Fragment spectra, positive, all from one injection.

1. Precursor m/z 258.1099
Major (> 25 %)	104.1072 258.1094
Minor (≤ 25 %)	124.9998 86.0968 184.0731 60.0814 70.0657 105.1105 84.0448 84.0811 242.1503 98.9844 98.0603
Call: No annotation. Retention 37 s.

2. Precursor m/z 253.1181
Major (> 25 %)	120.0808 [C8H10N+] 60.0450 [C2H6NO+] 166.0860 [C9H12NO2+] 136.0615
Minor (≤ 25 %)	253.1174 [precursor] 162.0775 84.0812 [C5H10N+] 207.1125 [C11H15N2O2+] 70.0656 [C4H8N+] 81.0703 [C6H9+] 172.9519 95.0858 [C7H11+] 69.0704 [C5H9+] 55.0550 154.9415 86.0968 [C5H12N+] 67.0548 57.0706 [C4H9+]
Call: C12H16N2O4, [M+H]+: Ser-phe or an isomer (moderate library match). C(Cc1ccccc1)(NC(=O)C(N)CO)C(=O)O. Class: Organic acids and derivatives > Carboxylic acids and derivatives. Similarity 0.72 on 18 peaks. Retention 65 s.

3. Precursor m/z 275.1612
Major (> 25 %)	86.0969 [C5H12N+] 70.0657 [C4H8N+] 84.0448 [C4H6NO+] 84.0812 [C5H10N+] 257.1490 [C12H21N2O4+] 98.0604 [C5H8NO+] 72.0813 [C4H10N+] 162.0760 [C6H12NO4+] 129.1022 [C6H13N2O+]
Minor (≤ 25 %)	110.0715 116.0707 [C5H10NO2+] 120.0808 [C8H10N+] 188.0705 144.0654 [C6H10NO3+] 56.0502 [C3H6N+] 243.1336 [C11H19N2O4+] 275.1607 [precursor] 205.0970 [C11H13N2O2+]
Call: C12H23N2O5+; most likely C12H22N2O5 as [M+H]+. No structure assigned. Class: Carboxylic acids and derivatives. Retention 128 s.

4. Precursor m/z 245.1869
Major (> 25 %)	86.0968 [C5H12N+] 85.0288
Minor (≤ 25 %)	69.0704 245.1857 [precursor] 87.1001 70.0657 [C4H8N+] 84.0812 [C5H10N+] 187.0965 146.1172 132.1016 [C6H14NO2+]
Call: Tentative: Leucylleucine (C12H24N2O3, [M+H]+), CC(C)CC(N)C(=O)NC(CC(C)C)C(=O)O, or a close isomer. The isomer H-Leu-Ile-OH (CCC(C)C(NC(=O)C(N)CC(C)C)C(=O)O) fits about as well. Class: Organic acids and derivatives / Carboxylic acids and derivatives. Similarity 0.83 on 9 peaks. Retention 133 s.

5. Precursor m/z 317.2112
Major (> 25 %)	317.2106 [precursor] 101.0600 [C5H9O2+] 55.0549 [C4H7+] 111.0442 [C6H7O2+] 121.0648 [C8H9O+] 83.0496 [C5H7O+] 181.0858 [C10H13O3+] 129.0547 [C6H9O3+] 189.1636 117.0700 [C9H9+] 299.1999 [C20H27O2+] 91.0545 [C7H7+]
Minor (≤ 25 %)	173.1323 93.0702 [C7H9+] 131.0855 [C10H11+] 79.0547 [C6H7+] 105.0701 [C8H9+] 67.0548 [C5H7+]
Call: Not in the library, but it fragments like a known compound (CCC=CCC(O)C=CC1C(O)CC2OC(=CCCCC(=O)O)CC21) offset by -34.0055 = -H2O2. Ion C20H29O3+, neutral C20H28O3. The formula is firmer than the structure. Retention 150 s.

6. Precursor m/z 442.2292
Major (> 25 %)	70.0657 [C4H8N+] 152.0564
Minor (≤ 25 %)	284.1593 169.0968 [C8H13N2O2+] 116.0706 [C5H10NO2+] 84.0812 [C5H10N+] 141.1018 [C7H13N2O+] 129.1022 [C6H13N2O+] 327.1663 [C14H23N4O5+] 86.0968 [C5H12N+] 72.0814 [C4H10N+] 84.0448 [C4H6NO+] 136.0615 110.0714 [C5H8N3+] 71.0094 81.0341 187.1066 252.9180
Call: C19H32N5O7+; most likely C19H31N5O7 as [M+H]+. No structure assigned. Class: Polypeptides. Retention 68 s.
Possible structures for C19H31N5O7 [M+H]+ (probability): CC(NC(=O)C1CCCN1C(=O)C(C)NC(=O)C(N)CO)C(=O)N1CCCC1C(=O)O (in silico): 0.18; none of these: 0.82

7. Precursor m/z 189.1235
Major (> 25 %)	86.0968 [C5H12N+] 132.1018 [C6H14NO2+] 72.0813 [C4H10N+] 143.1177 [C7H15N2O+]
Minor (≤ 25 %)	142.1226 84.0812 [C5H10N+] 70.0657 [C4H8N+] 105.9633 87.1001 55.0549 [C4H7+] 189.1235 [precursor] 86.0605 [C4H8NO+] 91.0545 [C7H7+] 56.9655 105.0702 84.0449 [C4H6NO+] 128.0706 [C6H10NO2+] 142.0860 [C7H12NO2+]
Call: Ion formula C8H17N2O3+; adduct and structure open. Class: Carboxylic acids and derivatives. Retention 42 s.

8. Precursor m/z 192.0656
Major (> 25 %)	146.0599 [C9H8NO+] 174.0547 [C10H8NO2+] 135.0440 [C8H7O2+] 94.0655 [C6H8N+]
Minor (≤ 25 %)	120.0808 [C8H10N+] 146.0961 150.0548 [C8H8NO2+] 192.0648 [precursor] 132.0443 [C8H6NO+] 86.0968 104.0497 [C7H6N+] 105.0701 [C8H9+] 188.9245 99.0081 [C4H3O3+] 105.9632 91.0545 [C7H7+] 79.0547 [C6H7+] 70.0657
Call: Ion formula C10H10NO3+; adduct and structure open. Retention 38 s.

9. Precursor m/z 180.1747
Major (> 25 %)	180.1745 [precursor]
Minor (≤ 25 %)	81.0703 [C6H9+] 95.0858 [C7H11+] 55.0549 [C4H7+] 107.0857 [C8H11+] 163.1479 [C12H19+] 93.0702 [C7H9+] 79.0547 [C6H7+] 121.1012 [C9H13+] 67.0548 [C5H7+] 83.0859 [C6H11+] 69.0704 [C5H9+] 96.0811 [C6H10N+] 97.1015 [C7H13+] 154.0861 84.0812 [C5H10N+] 91.0545 [C7H7+] 97.0651
Call: Ion formula C12H22N+; adduct and structure open. Retention 156 s.

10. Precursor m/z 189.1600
Major (> 25 %)	72.0813 [C4H10N+] 84.0812 [C5H10N+] 100.0760 [C5H10NO+] 70.0657 [C4H8N+] 130.0863 [C6H12NO2+]
Minor (≤ 25 %)	189.1597 [precursor] 60.0815 [C3H10N+] 147.0247 171.1491 [C9H19N2O+] 184.0123 116.0707 [C5H10NO2+] 74.0718 119.0302 74.0606 [C3H8NO+] 118.0864 [C5H12NO2+] 144.1128 166.0017 86.0968 [C5H12N+]
Call: Ion formula C9H21N2O2+; adduct and structure open. Retention 18 s.

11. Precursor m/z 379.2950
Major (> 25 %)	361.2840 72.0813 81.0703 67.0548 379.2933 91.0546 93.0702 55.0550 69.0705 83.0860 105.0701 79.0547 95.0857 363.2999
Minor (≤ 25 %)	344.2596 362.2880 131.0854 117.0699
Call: Unknown. Retention 158 s.

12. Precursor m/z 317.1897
Major (> 25 %)	317.1885 [precursor] 196.1694 [C12H22NO+] 81.0704 [C6H9+] 86.0968 [C5H12N+] 254.1569 [C14H24NOS+] 95.0859 [C7H11+] 67.0548 [C5H7+]
Minor (≤ 25 %)	93.0702 [C7H9+] 97.0109 [C5H5S+] 300.1624 [C15H26NO3S+] 69.0704 [C5H9+] 91.0544 [C7H7+] 79.0546 [C6H7+] 105.0701 [C8H9+] 56.0502 [C3H6N+] 84.0813 [C5H10N+] 135.1166 [C10H15+] 70.0656 [C4H8N+]
Call: Ion formula probably C15H29N2O3S+. Retention 144 s.

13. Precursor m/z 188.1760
Major (> 25 %)	72.0813 [C4H10N+] 84.0812 [C5H10N+] 70.0657 [C4H8N+] 100.0760 [C5H10NO+] 130.0862
Minor (≤ 25 %)	147.0247 188.1754 [precursor] 60.0814 [C3H10N+] 171.1490 [C9H19N2O+] 184.0123 116.0707 74.0717 86.0969 [C5H12N+] 119.0303 126.0913 144.1131 [C6H14N3O+] 166.0015 118.0864
Call: C9H22N3O+; most likely C9H21N3O as [M+H]+. No structure assigned. Retention 18 s.
Possible structures for C9H21N3O [M+H]+ (probability): N1-Acetylspermidine, CC(=O)NCCCNCCCCN: 0.19; none of these: 0.81

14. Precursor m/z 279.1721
Major (> 25 %)	86.0969 [C5H12N+]
Minor (≤ 25 %)	120.0809 [C8H10N+] 69.0705 [C5H9+] 166.0861 279.1697 87.1001 88.0219 70.0657 [C4H8N+]
Call: Level 3: related to the [M+H]+ ion of H-Ile-Met-OH, CCC(C)C(N)C(=O)NC(CCSC)C(=O)O, with +CH4 (+16.0313 Da). Ion C12H27N2O3S+, neutral C12H26N2O3S. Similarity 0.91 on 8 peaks. Retention 137 s.

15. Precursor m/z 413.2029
Major (> 25 %)	70.0657 [C4H8N+] 187.1075 [C8H15N2O3+]
Minor (≤ 25 %)	84.0812 [C5H10N+] 129.1022 [C6H13N2O+] 199.1076 [C9H15N2O3+] 137.0457 [C5H5N4O+] 227.1022 [C10H15N2O4+] 136.0617 [C4H10NO4+] 84.0448 [C4H6NO+] 120.0809 [C8H10N+] 132.0766 [C4H10N3O2+] 86.0968 [C5H12N+] 71.0689 188.1112 72.0813 110.0715 413.2034 [precursor] 90.0553
Call: C18H29N4O7+; most likely C18H28N4O7 as [M+H]+. No structure assigned. Class: Polypeptides. Retention 33 s.
Possible structures for C18H28N4O7 [M+H]+ (probability): CC(NC(=O)C1CCCN1C(=O)C(CCC(=O)O)NC(=O)C1CCCN1)C(=O)O (in silico): 0.20; none of these: 0.80

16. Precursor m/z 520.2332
Major (> 25 %)	76.0221 [C2H6NS+] 373.1782 271.0596 391.1887 213.0945 [C11H17O2S+] 179.0483 [C5H11N2O3S+] 70.0657 [C4H8N+] 86.0969 [C5H12N+] 245.1199 162.0217 [C5H8NO3S+] 135.1167 [C10H15+] 445.2001 [C20H33N2O7S+] 181.1220 [C11H17O2+] 84.0812 [C5H10N+] 84.0448 [C4H6NO+] 213.1482 [C12H21O3+] 93.0702 [C7H9+] 288.1626 [C14H26NO3S+]
Call: C22H38N3O9S+; most likely C22H37N3O9S as [M+H]+. No structure assigned. Class: Carboxylic acids and derivatives. Retention 147 s.

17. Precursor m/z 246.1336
Major (> 25 %)	70.0657 [C4H8N+] 72.0813 [C4H10N+] 86.0968 [C5H12N+] 246.1329 [precursor] 84.0812 [C5H10N+] 84.0448 [C4H6NO+]
Minor (≤ 25 %)	228.1219 85.0288 [C4H5O2+] 113.0347 118.0864 [C5H12NO2+] 132.0655 [C5H10NO3+] 129.1022 116.0706 [C5H10NO2+] 244.1652 200.1273 230.1379 143.1179 147.1126
Call: C11H20NO5+; most likely C11H19NO5 as [M+H]+. No structure assigned. Class: Carboxylic acids and derivatives. Retention 34 s.

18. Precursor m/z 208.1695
Major (> 25 %)	180.1745 [C12H22N+] 81.0704 [C6H9+] 95.0859 [C7H11+] 79.0547 [C6H7+] 67.0548 [C5H7+] 93.0702 [C7H9+] 107.0857 [C8H11+] 55.0549 [C4H7+] 124.1121 [C8H14N+] 96.0811 [C6H10N+] 69.0705 [C5H9+] 121.1013 [C9H13+] 110.0966 [C7H12N+] 82.0656 [C5H8N+] 138.1276 [C9H16N+] 57.0706 [C4H9+]
Minor (≤ 25 %)	91.0546 [C7H7+] 83.0860 [C6H11+]
Call: Ion formula C13H22NO+; adduct and structure open. Retention 157 s.

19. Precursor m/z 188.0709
Major (> 25 %)	146.0599 [C9H8NO+] 118.0652 [C8H8N+] 188.0706 [precursor] 144.0806 [C10H10N+]
Minor (≤ 25 %)	126.0550 85.0289 [C4H5O2+] 114.0551 142.1226 84.0448 [C4H6NO+] 72.0813 140.0704 164.9843 70.0657 56.9654 170.0600 [C11H8NO+] 147.0635 55.9351 142.9819
Call: Ion formula C11H10NO2+; adduct and structure open. Possibly formed in the source. Retention 96 s.

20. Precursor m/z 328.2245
Major (> 25 %)	70.0657 [C4H8N+]
Minor (≤ 25 %)	72.0813 [C4H10N+] 169.1334 [C9H17N2O+] 86.0969 [C5H12N+] 197.1284 [C10H17N2O2+] 84.0812 [C5H10N+] 328.2226 [precursor] 136.0756 120.0809 110.0715 [C5H8N3+] 71.0690 215.1389 [C10H19N2O3+] 129.1022 [C6H13N2O+] 229.1543 [C11H21N2O3+] 84.0448 [C4H6NO+] 231.1699 [C11H23N2O3+] 116.0707 [C5H10NO2+] 183.1489 [C10H19N2O+]
Call: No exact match. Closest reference: H-Pro-Val-OH, CC(C)C(NC(=O)C1CCCN1)C(=O)O ([M+H]+ 215.1390), shifted by +113.0841 (+C6H11NO). That gives C16H29N3O4 ([M+H]+). Suggests a leucine or isoleucine residue added. The link is tentative. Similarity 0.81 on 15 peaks. Retention 135 s.

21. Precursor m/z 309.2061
Major (> 25 %)	59.0499 [C3H7O+] 81.0704 [C6H9+] 67.0549 [C5H7+] 79.0548 [C6H7+] 91.0545 [C7H7+] 250.1773 93.0702 [C7H9+] 95.0858 [C7H11+] 76.0222 291.1949 [C18H27O3+] 55.0550 [C4H7+] 69.0706 [C5H9+]
Minor (≤ 25 %)	179.0484 109.0652 [C7H9O+] 57.0342 [C3H5O+] 125.0964 [C8H13O+] 105.0700 [C8H9+] 107.0858 [C8H11+]
Call: Ion formula C18H29O4+; adduct and structure open. Retention 148 s.

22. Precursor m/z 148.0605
Major (> 25 %)	84.0448 [C4H6NO+] 130.0498 [C5H8NO3+] 84.0812
Minor (≤ 25 %)	56.0502 [C3H6N+] 102.0552 [C4H8NO2+] 104.0531 61.0113 133.0316 130.0862 85.0480 148.0600 [precursor] 72.0813 85.0287 87.0268
Call: Ion formula C5H10NO4+; adduct and structure open. Class: Carboxylic acids and derivatives. Retention 21 s.

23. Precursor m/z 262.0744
Major (> 25 %)	170.0810 [C8H12NO3+] 216.0687 [C9H14NO3S+] 262.0740 [precursor] 202.0533 [C8H12NO3S+]
Minor (≤ 25 %)	84.0448 [C4H6NO+] 174.0582 [C7H12NO2S+] 91.0545 [C7H7+] 95.0859 [C7H11+] 171.0845 81.0704 [C6H9+] 98.0604 [C5H8NO+] 86.0063 [C3H4NS+] 58.9957 [C2H3S+] 102.0376 [C4H8NS+] 130.0321 [C5H8NOS+] 67.0549 217.0718 128.0530
Call: Ion formula C10H16NO5S+; adduct and structure open. Class: Carboxylic acids and derivatives. Retention 149 s.
Possible structures for C10H17NO6S [M+H-H2O]+ (probability): O=C(O)CCCC(NC(CCS)C(=O)O)C(=O)O: 0.06; CSCCC(NC(CCC(=O)O)C(=O)O)C(=O)O: 0.04; none of these: 0.90

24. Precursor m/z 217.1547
Major (> 25 %)	72.0813 [C4H10N+] 85.0288 [C4H5O2+]
Minor (≤ 25 %)	60.0451 [C2H6NO+] 172.9522 86.0968 [C5H12N+] 154.9414 200.1278 [C10H18NO3+] 132.1019 [C6H14NO2+] 55.0549 [C4H7+] 84.0812 [C5H10N+] 173.1283 [C8H17N2O2+] 217.1543 [precursor] 136.9308 70.0657 [C4H8N+] 198.1121 73.0846 159.0652 60.0815
Call: C10H21N2O3+; most likely C10H20N2O3 as [M+H]+. No structure assigned. Class: Carboxylic acids and derivatives. Retention 36 s.
Possible structures for C10H20N2O3 [M+H]+ (probability): Valylvaline, CC(C)C(N)C(=O)NC(C(=O)O)C(C)C: 0.18; 2-(2-aminopentanoylamino)-3-methylbutanoic acid, CCCC(N)C(=O)NC(C(=O)O)C(C)C: 0.04; none of these: 0.78

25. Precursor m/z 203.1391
Major (> 25 %)	60.0450 [C2H6NO+] 85.0288 [C4H5O2+] 86.0968 [C5H12N+] 72.0813 [C4H10N+] 132.1018 [C6H14NO2+]
Minor (≤ 25 %)	60.0814 [C3H10N+] 145.0494 70.0656 [C4H8N+] 158.1173 [C8H16NO2+] 112.1121 [C7H14N+] 84.0812 [C5H10N+] 129.1385 [C7H17N2+] 157.1329 [C8H17N2O+] 55.0549 [C4H7+] 179.9905 84.0448 [C4H6NO+] 138.0549 156.1014
Call: Ion formula C9H19N2O3+; adduct and structure open. Retention 35 s.

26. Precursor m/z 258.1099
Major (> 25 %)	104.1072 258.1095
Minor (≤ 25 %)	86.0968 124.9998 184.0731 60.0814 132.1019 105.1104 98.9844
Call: Unassigned. Retention 26 s.

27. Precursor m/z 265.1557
Major (> 25 %)	72.0813 [C4H10N+ valine immonium]
Minor (≤ 25 %)	120.0809 [C8H10N+ phenylalanine immonium] 85.0288 166.0862 [C9H12NO2+] 55.0550 [C4H7+] 70.0657 [C4H8N+] 265.1542 [precursor] 73.0847 86.0969 [C5H12N+] 84.0813 [C5H10N+]
Call: [M+H]+ of Valylphenylalanine (C14H20N2O3); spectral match. OC(=O)C(Cc1ccccc1)NC(=O)C(N)C(C)C. Class: Organic acids and derivatives / Carboxylic acids and derivatives. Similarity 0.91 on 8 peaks. Retention 131 s.

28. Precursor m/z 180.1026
Major (> 25 %)	120.0808 [C8H10N+] 105.0337 [C7H5O+]
Minor (≤ 25 %)	108.0446 [C6H6NO+] 180.1013 [precursor] 152.0705 [C8H10NO2+] 121.0840 84.0812 [C5H10N+] 79.0547 [C6H7+] 134.0600 [C8H8NO+] 154.0861 [C8H12NO2+] 136.0757 [C8H10NO+] 91.0546 [C7H7+] 121.0650 [C8H9O+] 162.0911 [C10H12NO+] 119.0493 [C8H7O+] 135.0442 [C8H7O2+] 103.0545 [C8H7+] 55.0186 [C3H3O+]
Call: C10H14NO2+; most likely C10H13NO2 as [M+H]+. No structure assigned. Retention 124 s.
Possible structures for C10H13NO2 [M+H]+ (probability): Methyl l-phenylalaninate, COC(=O)C(N)Cc1ccccc1: 0.26; none of these: 0.74

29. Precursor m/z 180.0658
Major (> 25 %)	108.0446 [C6H6NO+] 152.0705 [C8H10NO2+] 79.0547 [C6H7+] 134.0600 [C8H8NO+] 178.0860 125.0598 [C7H9O2+] 162.0911 163.0387 [C9H7O3+] 136.0756 [C8H10NO+] 180.0649 [precursor] 135.0441 [C8H7O2+] 154.0860 106.0653 [C7H8N+] 111.9684 55.0186 [C3H3O+] 81.0703 [C6H9+]
Minor (≤ 25 %)	56.9655 69.0341 [C4H5O+]
Call: Ion formula C9H10NO3+; adduct and structure open. Retention 100 s.
Possible structures for C9H11NO4 [M+H-H2O]+ (probability): dopa, NC(Cc1ccc(O)c(O)c1)C(=O)O: 0.30; none of these: 0.70

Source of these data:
Species: Mus musculus
Acquired on: Q Exactive Plus
This injection: treatment: infected, vehicle (water); method: C8 column, positive mode, Q Exactive Plus; strain: C3H/HeJ; material: oesophagus; time: 17 days after infection; health: acute Chagas disease
Dataset: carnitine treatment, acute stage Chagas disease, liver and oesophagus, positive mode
